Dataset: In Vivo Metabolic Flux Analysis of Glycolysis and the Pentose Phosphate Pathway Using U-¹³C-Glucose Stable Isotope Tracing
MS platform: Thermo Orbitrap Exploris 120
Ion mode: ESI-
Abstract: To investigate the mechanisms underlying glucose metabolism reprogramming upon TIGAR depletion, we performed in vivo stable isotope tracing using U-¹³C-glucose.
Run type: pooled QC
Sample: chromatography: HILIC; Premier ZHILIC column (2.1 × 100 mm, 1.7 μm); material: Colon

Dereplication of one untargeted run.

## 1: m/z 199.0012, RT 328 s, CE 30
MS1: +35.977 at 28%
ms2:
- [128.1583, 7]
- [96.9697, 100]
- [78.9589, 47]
C4H8O7P-; most likely C4H9O7P as [M-H]-. No structure assigned. (p = 0.92).
Possible structures for C4H9O7P [M-H]- (probability): Erythrose 4-phosphate, O=CC(O)C(O)COP(=O)(O)O: 37%; Erythrulose 1-phosphate, O=C(COP(=O)(O)O)C(O)CO: 7%; Erythrose-4-phosphate, O=C(CO)C(O)COP(=O)(O)O: 3%; O=C(O)COCCOP(=O)(O)O (in silico): 3%; not listed: 50%
Annotated peaks: 96.9697 = H2O4P-; 78.9589 = O3P-

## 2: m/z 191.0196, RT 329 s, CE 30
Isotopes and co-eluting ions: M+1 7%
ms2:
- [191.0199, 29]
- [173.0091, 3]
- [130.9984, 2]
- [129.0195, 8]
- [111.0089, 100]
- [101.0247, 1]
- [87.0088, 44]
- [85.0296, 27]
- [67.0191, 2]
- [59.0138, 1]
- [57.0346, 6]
[M-H]- of Citric acid (C6H8O7); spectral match. O=C(O)CC(O)(CC(=O)O)C(=O)O. Belongs to Carboxylic acids and derivatives.
Annotated peaks: 191.0199 = precursor; 173.0091 = C6H5O6- (H2O lost); 130.9984 = C4H3O5- (*C(O)(CC(=O)O)C(=O)O); 129.0195 = C5H5O4- (CH2O3 lost); 111.0089 = C5H3O3- (CH4O4 lost); 101.0247 = C4H5O3- (C2H2O4 lost); 87.0088 = C3H3O3-; 85.0296 = C4H5O2-; 67.0191 = C4H3O-; 57.0346 = C3H5O-

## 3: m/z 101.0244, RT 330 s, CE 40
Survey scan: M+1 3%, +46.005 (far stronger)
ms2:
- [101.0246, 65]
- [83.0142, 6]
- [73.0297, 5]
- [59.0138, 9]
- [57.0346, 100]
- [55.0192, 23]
The ion is C4H5O3-. (p = 1.00).
Annotated peaks: 101.0246 = precursor; 83.0142 = C4H3O2- (H2O lost); 73.0297 = C3H5O2- (CO lost); 59.0138 = C2H3O2- (C2H2O lost); 57.0346 = C3H5O- (CO2 lost); 55.0192 = C3H3O- (CH2O2 lost)

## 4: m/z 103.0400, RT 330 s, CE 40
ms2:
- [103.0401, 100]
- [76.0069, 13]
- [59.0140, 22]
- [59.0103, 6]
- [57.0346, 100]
The ion is C4H7O3-. (p = 1.00).
Annotated peaks: 103.0401 = precursor; 59.0140 = C2H3O2- (C2H4O lost); 57.0346 = C3H5O- (CH2O2 lost)

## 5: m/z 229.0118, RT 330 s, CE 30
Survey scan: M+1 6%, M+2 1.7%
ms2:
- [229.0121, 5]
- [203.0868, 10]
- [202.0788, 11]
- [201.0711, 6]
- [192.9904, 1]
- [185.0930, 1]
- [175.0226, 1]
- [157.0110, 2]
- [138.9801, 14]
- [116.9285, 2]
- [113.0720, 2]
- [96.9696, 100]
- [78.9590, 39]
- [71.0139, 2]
C5H10O8P-; most likely C5H11O8P as [M-H]-. No structure assigned. Likely class: Organooxygen compounds. (p = 0.98).
Possible structures for C5H11O8P [M-H]- (probability): Ribose-5-phosphate, O=CC(O)C(O)C(O)COP(=O)(O)O: 30%; Ribose 5-phosphate, O=P(O)(O)OCC1OC(O)C(O)C1O: 11%; not listed: 59%
Annotated peaks: 229.0121 = precursor; 138.9801 = C2H4O5P- (C3H6O3 lost); 96.9696 = H2O4P-; 78.9590 = O3P-

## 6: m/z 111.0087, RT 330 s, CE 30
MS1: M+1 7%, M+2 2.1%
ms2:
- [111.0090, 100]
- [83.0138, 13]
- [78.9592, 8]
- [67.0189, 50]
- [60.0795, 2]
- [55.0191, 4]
The ion is C5H3O3-. (p = 1.00).
Annotated peaks: 111.0090 = precursor; 83.0138 = C4H3O2- (CO lost); 67.0189 = C4H3O- (CO2 lost); 55.0191 = C3H3O- (C2O2 lost)

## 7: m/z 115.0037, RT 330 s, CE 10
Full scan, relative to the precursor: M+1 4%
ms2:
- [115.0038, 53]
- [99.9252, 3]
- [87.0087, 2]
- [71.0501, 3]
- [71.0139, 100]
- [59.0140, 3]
The ion is C4H3O4-. (p = 1.00).
Annotated peaks: 115.0038 = precursor; 71.0139 = C3H3O2- (CO2 lost)

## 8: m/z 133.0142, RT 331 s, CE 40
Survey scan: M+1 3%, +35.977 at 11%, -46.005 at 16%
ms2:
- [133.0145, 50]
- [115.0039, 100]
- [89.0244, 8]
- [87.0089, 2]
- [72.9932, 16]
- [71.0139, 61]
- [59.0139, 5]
C4H6O5, seen as [M-H]-. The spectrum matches Malic acid, O=C(O)CC(O)C(=O)O (MSI level 2). Belongs to Organic acids and derivatives / Hydroxy acids and derivatives.
Annotated peaks: 133.0145 = precursor; 115.0039 = C4H3O4- (H2O lost); 89.0244 = C3H5O3- (CO2 lost); 87.0089 = C3H3O3- (CH2O2 lost); 72.9932 = C2HO3- (C2H4O2 lost); 71.0139 = C3H3O2- (CH2O3 lost)

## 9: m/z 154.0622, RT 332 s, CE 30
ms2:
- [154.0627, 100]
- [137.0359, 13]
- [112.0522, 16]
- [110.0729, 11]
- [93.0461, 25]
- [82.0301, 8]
The ion is C6H8N3O2-. Likely class: Carboxylic acids and derivatives. (p = 1.00).
Annotated peaks: 154.0627 = precursor; 137.0359 = C6H5N2O2- (NH3 lost); 112.0522 = C4H6N3O- (C2H2O lost); 110.0729 = C5H8N3- (CO2 lost); 93.0461 = C5H5N2- (CH3NO2 lost); 82.0301 = C4H4NO- (C2H4N2O lost)

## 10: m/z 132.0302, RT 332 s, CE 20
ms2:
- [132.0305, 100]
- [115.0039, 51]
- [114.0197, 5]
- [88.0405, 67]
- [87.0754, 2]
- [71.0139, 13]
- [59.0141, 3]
Best structure, with high confidence: Aspartic acid, NC(CC(=O)O)C(=O)O (C4H7NO4, [M-H]-). Likely class: Carboxylic acids and derivatives. (p = 0.97).
Possible structures for C4H7NO4 [M-H]- (probability): Aspartic acid, NC(CC(=O)O)C(=O)O: 97%; not listed: 3%
Annotated peaks: 132.0305 = precursor; 115.0039 = C4H3O4- (NH3 lost); 114.0197 = C4H4NO3- (H2O lost); 88.0405 = C3H6NO2- (CO2 lost); 71.0139 = C3H3O2- (CH3NO2 lost); 59.0141 = C2H3O2- acetate or sugar cross-ring ion

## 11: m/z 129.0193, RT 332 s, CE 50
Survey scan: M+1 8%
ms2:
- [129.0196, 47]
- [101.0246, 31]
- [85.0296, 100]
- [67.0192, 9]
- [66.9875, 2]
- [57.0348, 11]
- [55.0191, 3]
The ion is C5H5O4-. (p = 1.00).
Annotated peaks: 129.0196 = precursor; 101.0246 = C4H5O3- (CO lost); 85.0296 = C4H5O2- (CO2 lost); 67.0192 = C4H3O- (CH2O3 lost); 57.0348 = C3H5O- (C2O3 lost)

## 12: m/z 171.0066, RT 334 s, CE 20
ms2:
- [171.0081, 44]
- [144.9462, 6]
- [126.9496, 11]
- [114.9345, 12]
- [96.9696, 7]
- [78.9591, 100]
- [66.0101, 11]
The ion is C3H8O6P-. (p = 0.95).
Annotated peaks: 171.0081 = precursor; 96.9696 = H2O4P- (C3H6O2 lost); 78.9591 = O3P- (C3H8O3 lost)
